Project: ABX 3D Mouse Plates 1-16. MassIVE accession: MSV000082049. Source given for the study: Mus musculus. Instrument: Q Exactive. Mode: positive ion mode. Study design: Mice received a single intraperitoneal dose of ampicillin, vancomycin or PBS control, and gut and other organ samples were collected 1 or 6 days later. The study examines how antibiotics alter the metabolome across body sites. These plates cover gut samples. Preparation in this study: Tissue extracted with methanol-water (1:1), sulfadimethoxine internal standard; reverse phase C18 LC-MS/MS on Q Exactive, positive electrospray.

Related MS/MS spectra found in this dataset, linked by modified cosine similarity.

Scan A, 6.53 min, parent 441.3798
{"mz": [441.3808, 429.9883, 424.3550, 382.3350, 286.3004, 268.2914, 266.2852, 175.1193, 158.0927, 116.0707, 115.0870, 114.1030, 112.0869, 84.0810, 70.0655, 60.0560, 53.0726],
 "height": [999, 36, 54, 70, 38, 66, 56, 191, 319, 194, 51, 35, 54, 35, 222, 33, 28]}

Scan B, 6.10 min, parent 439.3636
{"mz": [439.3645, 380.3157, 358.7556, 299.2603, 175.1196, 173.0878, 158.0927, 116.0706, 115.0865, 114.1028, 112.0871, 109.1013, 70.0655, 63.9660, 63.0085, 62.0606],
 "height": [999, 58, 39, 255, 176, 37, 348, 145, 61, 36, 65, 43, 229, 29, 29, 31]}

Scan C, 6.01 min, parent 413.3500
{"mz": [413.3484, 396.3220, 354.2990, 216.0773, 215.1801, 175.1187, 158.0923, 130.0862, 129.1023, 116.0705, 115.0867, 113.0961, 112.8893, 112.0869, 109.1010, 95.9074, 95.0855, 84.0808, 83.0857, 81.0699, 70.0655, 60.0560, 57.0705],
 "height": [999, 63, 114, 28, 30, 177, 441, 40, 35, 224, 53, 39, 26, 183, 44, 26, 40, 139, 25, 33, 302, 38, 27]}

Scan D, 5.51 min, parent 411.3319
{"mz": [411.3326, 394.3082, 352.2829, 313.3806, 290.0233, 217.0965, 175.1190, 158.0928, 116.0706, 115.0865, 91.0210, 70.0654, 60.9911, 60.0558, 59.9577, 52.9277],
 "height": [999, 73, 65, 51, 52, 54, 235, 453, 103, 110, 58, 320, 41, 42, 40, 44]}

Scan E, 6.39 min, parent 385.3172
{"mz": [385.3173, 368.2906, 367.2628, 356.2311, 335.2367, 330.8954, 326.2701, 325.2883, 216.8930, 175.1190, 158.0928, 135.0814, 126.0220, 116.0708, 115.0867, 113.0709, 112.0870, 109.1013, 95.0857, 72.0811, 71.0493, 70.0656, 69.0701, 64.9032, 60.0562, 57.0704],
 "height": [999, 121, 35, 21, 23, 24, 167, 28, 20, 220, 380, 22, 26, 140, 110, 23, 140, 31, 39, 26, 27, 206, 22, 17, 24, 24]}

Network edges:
C vs E: delta m/z 28.0328, +C2H4
D vs E: delta m/z 26.0148, +C2H2
A vs C: delta m/z 28.0298, +C2H4
A vs B: delta m/z 2.0162, +H2

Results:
E: Neutral formula C20H40N4O3 ([M+H]+); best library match C14:0 N-Acyl Arginine, SMILES CCCCCCCCCCCCCC(=O)NC(CCCN=C(N)N)C(=O)O. Branching and double-bond position are not determined by this spectrum.
C: C22H44N4O3, [M+H]+: C16:0 N-Acyl Arginine or an isomer (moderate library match). CCCCCCCCCCCCCCCC(=O)NC(CCCN=C(N)N)C(=O)O Chain, branch and double-bond positions are not determined.
D: Level 3: related to FA 14:1 amide of arginine, with +C2H4 (+28.0313 Da). Formula C22H42N4O3, [M+H]+. Treat the relationship as a lead only.
A: C24H48N4O3, [M+H]+: CCCCCCCCCCCCCCCCCC(=O)NC(CCCN=C(N)N)C(=O)O or an isomer (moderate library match). The spectrum does not place double bonds or branches.
B: C24H47N4O3+; most likely C24H46N4O3 as [M+H]+. No structure assigned.
